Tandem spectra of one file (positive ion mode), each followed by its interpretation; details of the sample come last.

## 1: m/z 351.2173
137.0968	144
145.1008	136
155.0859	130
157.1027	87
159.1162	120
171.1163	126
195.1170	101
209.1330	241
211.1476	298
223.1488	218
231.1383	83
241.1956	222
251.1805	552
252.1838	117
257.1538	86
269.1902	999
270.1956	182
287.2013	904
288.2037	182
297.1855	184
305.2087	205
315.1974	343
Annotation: Peaks explained: 287.2013 C19H27O2+, 269.1902 C19H25O+, 251.1805 C19H23+, 241.1956 C18H25+. Ion formula C20H31O5+; adduct and structure open. RT 242 s.

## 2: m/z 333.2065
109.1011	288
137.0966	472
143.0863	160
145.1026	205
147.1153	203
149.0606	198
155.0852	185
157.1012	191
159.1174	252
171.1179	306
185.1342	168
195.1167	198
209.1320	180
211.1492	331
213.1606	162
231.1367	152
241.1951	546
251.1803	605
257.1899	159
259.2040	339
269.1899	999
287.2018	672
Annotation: Assigned ions: 287.2018 C19H27O2+, 269.1899 C19H25O+, 251.1803 C19H23+, 241.1951 C18H25+. Ion formula C20H29O4+; adduct and structure open. RT 243 s.

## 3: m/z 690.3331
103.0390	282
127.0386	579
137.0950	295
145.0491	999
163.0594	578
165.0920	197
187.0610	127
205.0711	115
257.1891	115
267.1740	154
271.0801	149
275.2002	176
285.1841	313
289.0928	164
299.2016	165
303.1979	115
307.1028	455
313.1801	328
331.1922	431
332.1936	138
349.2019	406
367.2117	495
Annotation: Ion formula C32H52NO15+; adduct and structure open. RT 252 s.

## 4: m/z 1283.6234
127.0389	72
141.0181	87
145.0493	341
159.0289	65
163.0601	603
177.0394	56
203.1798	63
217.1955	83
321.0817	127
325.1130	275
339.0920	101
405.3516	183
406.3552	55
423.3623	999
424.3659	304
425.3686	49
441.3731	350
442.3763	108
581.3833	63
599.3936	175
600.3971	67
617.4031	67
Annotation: Fragment formulas: 441.3731 C30H49O2+, 423.3623 C30H47O+, 163.0601 C6H11O5+, 145.0493 C6H9O4+. Ion formula C60H99O29+; adduct and structure open. RT 262 s.

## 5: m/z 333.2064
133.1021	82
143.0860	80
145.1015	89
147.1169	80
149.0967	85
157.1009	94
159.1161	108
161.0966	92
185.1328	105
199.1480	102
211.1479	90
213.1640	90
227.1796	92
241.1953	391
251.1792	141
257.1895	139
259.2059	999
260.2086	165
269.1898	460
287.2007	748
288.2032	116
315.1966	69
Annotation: Peaks explained: 287.2007 C19H27O2+, 269.1898 C19H25O+, 259.2059 C18H27O+, 257.1895 C18H25O+, 251.1792 C19H23+, 241.1953 C18H25+. Likely formula C20H28O4 ([M+H]+, ion C20H29O4+). RT 274 s.

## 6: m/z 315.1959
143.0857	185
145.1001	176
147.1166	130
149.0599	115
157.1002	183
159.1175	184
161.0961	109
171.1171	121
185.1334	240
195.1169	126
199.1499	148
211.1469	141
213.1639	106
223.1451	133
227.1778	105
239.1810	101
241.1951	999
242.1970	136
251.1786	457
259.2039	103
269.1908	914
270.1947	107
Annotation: Fragment formulas: 269.1908 C19H25O+, 251.1786 C19H23+, 241.1951 C18H25+, 185.1334 C14H17+, 159.1175 C12H15+, 143.0857 C11H11+. Ion formula C20H27O3+; adduct and structure open. RT 275 s.

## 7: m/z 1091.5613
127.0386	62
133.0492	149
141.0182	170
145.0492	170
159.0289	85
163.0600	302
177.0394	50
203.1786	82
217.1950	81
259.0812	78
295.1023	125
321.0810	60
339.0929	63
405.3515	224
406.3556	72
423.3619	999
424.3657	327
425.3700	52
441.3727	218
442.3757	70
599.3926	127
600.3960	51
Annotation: Assigned ions: 441.3727 C30H49O2+, 423.3619 C30H47O+, 405.3515 C30H45+, 163.0600 C6H11O5+, 145.0492 C6H9O4+, 141.0182 C6H5O4+. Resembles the [M+H]+ spectrum of a known compound (CC1(C)CCC2(COC3OC(CO)C(O)C(O)C3O)C(O)CC3(C)C(=CCC4C5(C)CCC(OC6OC(COC7OC(COC8OCC(O)C(O)C8O)C(O)C(O)C7O)C(O)C(O)C6O)C(C)(C)C5CCC43C)C2C1, m/z 1077.5840); the precursor differs by +O -H2. Formula C53H86O23, [M+H]+. Suggests CH2 oxidized to a carbonyl. The formula is firmer than the structure. RT 277 s.

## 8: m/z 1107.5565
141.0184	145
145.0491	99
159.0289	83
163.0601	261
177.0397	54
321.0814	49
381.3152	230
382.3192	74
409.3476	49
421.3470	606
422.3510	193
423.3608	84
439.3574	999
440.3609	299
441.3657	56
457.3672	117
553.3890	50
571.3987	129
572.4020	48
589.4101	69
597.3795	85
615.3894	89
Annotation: Main product ions: 439.3574 C30H47O2+, 421.3470 C30H45O+. [M+H]+ of C53H86O24; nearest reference CC1(C)CC2C3=CCC4C5(C)CCC(OC6OC(C(=O)O)C(O)C(O)C6OC6OC(CO)C(O)C(O)C6O)C(C)(CO)C5CCC4(C)C3(C)CCC2(C)C(OC2OCC(O)C(OC3OC(CO)C(O)C(O)C3O)C2O)C1O, or a close isomer. RT 287 s.

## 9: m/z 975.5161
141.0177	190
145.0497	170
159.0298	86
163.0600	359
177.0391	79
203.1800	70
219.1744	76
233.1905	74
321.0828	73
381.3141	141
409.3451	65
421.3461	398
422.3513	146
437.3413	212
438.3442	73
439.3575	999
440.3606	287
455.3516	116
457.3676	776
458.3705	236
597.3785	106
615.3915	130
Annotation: Fragments: 457.3676 C30H49O3+, 439.3575 C30H47O2+, 421.3461 C30H45O+. Likely formula C48H78O20 ([M+H]+, ion C48H79O20+). RT 310 s.

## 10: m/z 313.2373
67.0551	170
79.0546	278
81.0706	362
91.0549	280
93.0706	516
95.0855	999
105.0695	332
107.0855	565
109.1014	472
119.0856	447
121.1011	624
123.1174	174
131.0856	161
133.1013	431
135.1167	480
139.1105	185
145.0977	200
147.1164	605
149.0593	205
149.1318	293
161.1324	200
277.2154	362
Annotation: Fragment formulas: 121.1011 C9H13+, 95.0855 C7H11+. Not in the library, but it fragments like 11-deoxy Prostaglandin F1-beta (CCCCCC(O)C=CC1CCC(O)C1CCCCCCC(=O)O) offset by -28.0313 = -C2H4. That gives C18H32O4 ([M+H]+). The scaffold is a hypothesis. RT 363 s.

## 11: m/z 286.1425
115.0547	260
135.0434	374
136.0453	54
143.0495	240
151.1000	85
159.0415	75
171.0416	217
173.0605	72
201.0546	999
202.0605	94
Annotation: Ion formula C17H20NO3+; adduct and structure open. RT 366 s.

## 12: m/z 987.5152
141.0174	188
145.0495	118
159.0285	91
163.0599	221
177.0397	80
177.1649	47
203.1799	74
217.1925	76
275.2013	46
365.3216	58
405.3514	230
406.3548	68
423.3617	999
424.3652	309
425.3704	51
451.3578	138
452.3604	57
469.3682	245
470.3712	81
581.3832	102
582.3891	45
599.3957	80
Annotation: Peaks explained: 469.3682 C31H49O3+, 451.3578 C31H47O2+, 423.3617 C30H47O+, 405.3514 C30H45+, 163.0599 C6H11O5+, 141.0174 C6H5O4+. Likely formula C49H78O20 ([M+H]+, ion C49H79O20+). RT 381 s.

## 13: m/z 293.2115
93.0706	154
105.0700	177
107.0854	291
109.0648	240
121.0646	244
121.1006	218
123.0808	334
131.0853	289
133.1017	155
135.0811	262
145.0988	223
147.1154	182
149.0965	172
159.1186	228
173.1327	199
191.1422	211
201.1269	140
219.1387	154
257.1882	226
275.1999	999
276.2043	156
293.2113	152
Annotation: Fragments: 275.1999 C18H27O2+, 135.0811 C9H11O+, 131.0853 C10H11+, 123.0808 C8H11O+, 121.0646 C8H9O+, 107.0854 C8H11+. Likely formula C18H28O3 ([M+H]+, ion C18H29O3+). RT 383 s.
Candidates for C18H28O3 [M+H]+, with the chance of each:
- 46% 8-[3-oxo-2-[(E)-pent-2-enyl]cyclopenten-1-yl]octanoic acid, CCC=CCC1=C(CCCCCCCC(=O)O)CCC1=O
- 54% none of these

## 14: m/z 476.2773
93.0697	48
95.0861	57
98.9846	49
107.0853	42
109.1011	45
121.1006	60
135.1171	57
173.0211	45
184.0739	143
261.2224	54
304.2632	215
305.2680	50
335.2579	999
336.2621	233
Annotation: Main product ions: 335.2579 C21H35O3+, 304.2632 C20H34NO+, 184.0739 C5H15NO4P+, 121.1006 C9H13+. Ion formula C23H43NO7P+; adduct and structure open. RT 389 s.

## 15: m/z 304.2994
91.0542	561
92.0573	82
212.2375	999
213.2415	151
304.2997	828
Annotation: Peaks explained: 212.2375 C14H30N+, 91.0542 C7H7+. [M]+ of C21H38N: Benzododecinium, CCCCCCCCCCCC[N+](C)(C)Cc1ccccc1, or an isomer much like it. RT 414 s.
Candidates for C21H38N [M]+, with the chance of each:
- 97% Benzododecinium, CCCCCCCCCCCC[N+](C)(C)Cc1ccccc1
- 3% none of these

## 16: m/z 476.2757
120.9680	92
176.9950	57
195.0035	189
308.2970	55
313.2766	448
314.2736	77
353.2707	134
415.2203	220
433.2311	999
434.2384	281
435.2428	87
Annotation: Assigned ions: 433.2311 C19H39NaO7P+, 195.0035 C3H9NaO6P+, 120.9680 C2H2O4P+. Lipid LPE 16:0 (C21H44NO7P, [M+Na]+), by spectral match. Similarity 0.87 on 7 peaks. RT 419 s.

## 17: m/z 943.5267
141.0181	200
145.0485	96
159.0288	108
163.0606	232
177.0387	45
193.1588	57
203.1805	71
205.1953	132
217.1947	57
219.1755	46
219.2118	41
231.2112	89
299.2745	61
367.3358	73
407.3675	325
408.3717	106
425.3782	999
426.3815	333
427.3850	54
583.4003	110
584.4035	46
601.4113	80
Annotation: Fragment formulas: 425.3782 C30H49O+, 407.3675 C30H47+, 163.0606 C6H11O5+, 141.0181 C6H5O4+. Likely formula C48H78O18 ([M+H]+, ion C48H79O18+). RT 444 s.

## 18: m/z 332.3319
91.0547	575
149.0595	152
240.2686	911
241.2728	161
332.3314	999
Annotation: Peaks explained: 240.2686 C16H34N+, 91.0547 C7H7+. Ion formula C23H42N+; adduct and structure open. RT 454 s.

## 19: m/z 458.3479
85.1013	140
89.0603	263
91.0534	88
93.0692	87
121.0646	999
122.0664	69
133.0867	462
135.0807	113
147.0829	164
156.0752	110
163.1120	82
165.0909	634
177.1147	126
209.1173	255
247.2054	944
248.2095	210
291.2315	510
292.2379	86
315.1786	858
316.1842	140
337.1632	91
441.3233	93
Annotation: Peaks explained: 247.2054 C17H27O+, 209.1173 C12H17O3+, 165.0909 C10H13O2+, 135.0807 C9H11O+, 121.0646 C8H9O+, 85.1013 C6H13+. Likely formula C25H44O6 ([M+NH4]+, ion C25H48NO6+). RT 461 s.
Candidates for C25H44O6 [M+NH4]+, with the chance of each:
- 43% CCCCCCC(C)(C)c1ccc(OCCOCCOCCOCCOCCO)cc1
- 11% CCCCCCCCCc1ccc(OCCOCCOCCOCCOCCO)cc1
- 4% CCCCCC(C)(CC)c1ccc(OCCOCCOCCOCCOCCO)cc1
- 4% CCC(C)CCC(CC)c1ccc(OCCOCCOCCOCCOCCO)cc1
- 38% none of these

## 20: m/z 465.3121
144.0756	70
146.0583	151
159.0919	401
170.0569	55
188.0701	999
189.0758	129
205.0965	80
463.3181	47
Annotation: Fragments: 205.0965 C11H13N2O2+, 188.0701 C11H10NO2+, 159.0919 C10H11N2+. Likely formula C29H40N2O3 ([M+H]+, ion C29H41N2O3+). Likely class: Carboxylic acids and derivatives. RT 481 s.

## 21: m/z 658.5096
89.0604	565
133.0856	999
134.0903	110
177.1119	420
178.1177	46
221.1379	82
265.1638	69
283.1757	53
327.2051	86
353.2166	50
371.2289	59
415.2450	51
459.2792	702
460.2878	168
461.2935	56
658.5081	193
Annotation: Main product ions: 459.2792 C20H43O11+, 133.0856 C6H13O3+, 89.0604 C4H9O2+. Likely formula C33H68O11 ([M+NH4]+, ion C33H72NO11+). Likely class: Organooxygen compounds. RT 484 s.
Candidates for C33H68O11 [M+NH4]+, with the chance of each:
- 13% CCCCCCCCCCCC(C)OCCOCCOCCOCCOCCOCCOCCOCCOCCOCCO
- 11% C13-Alcohol-10-ethoxylate, CCCCCCCCCCCCCOCCOCCOCCOCCOCCOCCOCCOCCOCCOCCO
- 76% none of these

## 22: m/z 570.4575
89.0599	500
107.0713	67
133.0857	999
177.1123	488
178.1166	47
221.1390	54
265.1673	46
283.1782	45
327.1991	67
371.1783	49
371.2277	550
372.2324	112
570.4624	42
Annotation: Fragment formulas: 371.2277 C16H35O9+, 221.1390 C10H21O5+, 177.1123 C8H17O4+, 133.0857 C6H13O3+, 107.0713 C4H11O3+, 89.0599 C4H9O2+. Likely formula C29H60O9 ([M+NH4]+, ion C29H64NO9+). RT 487 s.
Candidates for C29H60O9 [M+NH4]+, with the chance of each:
- 26% CCCCCCCCCCCC(C)OCCOCCOCCOCCOCCOCCOCCOCCO
- 14% CCCCCCCCCCCCCOCCOCCOCCOCCOCCOCCOCCOCCO
- 4% CCCCCCCCCCC(CC)OCCOCCOCCOCCOCCOCCOCCOCCO (in silico)
- 3% CCCCCCC(CCCCCC)OCCOCCOCCOCCOCCOCCOCCOCCO (in silico)
- 53% none of these

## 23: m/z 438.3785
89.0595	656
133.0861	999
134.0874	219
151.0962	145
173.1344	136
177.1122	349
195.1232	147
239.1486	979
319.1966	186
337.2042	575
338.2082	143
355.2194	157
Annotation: Peaks explained: 239.1486 C10H23O6+, 195.1232 C8H19O5+. Likely formula C23H48O6 ([M+NH4]+, ion C23H52NO6+). RT 490 s.
Candidates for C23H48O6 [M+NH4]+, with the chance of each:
- 14% 2-[2-[2-[2-(2-tridecoxyethoxy)ethoxy]ethoxy]ethoxy]ethanol, CCCCCCCCCCCCCOCCOCCOCCOCCOCCO
- 9% CCCCCCCCCCCC(C)OCCOCCOCCOCCOCCO (in silico)
- 3% CCCCCCCC(CCCCC)OCCOCCOCCOCCOCCO
- 74% none of these

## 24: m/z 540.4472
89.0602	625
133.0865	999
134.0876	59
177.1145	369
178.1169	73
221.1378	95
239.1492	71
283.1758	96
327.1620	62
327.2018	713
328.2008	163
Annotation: Ion formula C28H62NO8+; adduct and structure open. Likely class: Organooxygen compounds. RT 510 s.

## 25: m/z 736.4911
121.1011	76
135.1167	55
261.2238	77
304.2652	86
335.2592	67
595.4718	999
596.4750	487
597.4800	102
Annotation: Fragment formulas: 335.2592 C21H35O3+, 135.1167 C10H15+, 121.1011 C9H13+. PE 36:6, C41H70NO8P, [M+H]+; phosphatidylethanolamine by its class-specific fragments. RT 584 s.

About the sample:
Source given for the study: food metagenome
Mass spectrometer: maXis
Setting: solid material, frozen
Material: Refried_beans
Method: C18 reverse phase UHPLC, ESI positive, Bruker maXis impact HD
Extract: ethanol-water (19:1)
Food category: food_source_plant
Data set: GFOP - Food - Beverage - Data set 1
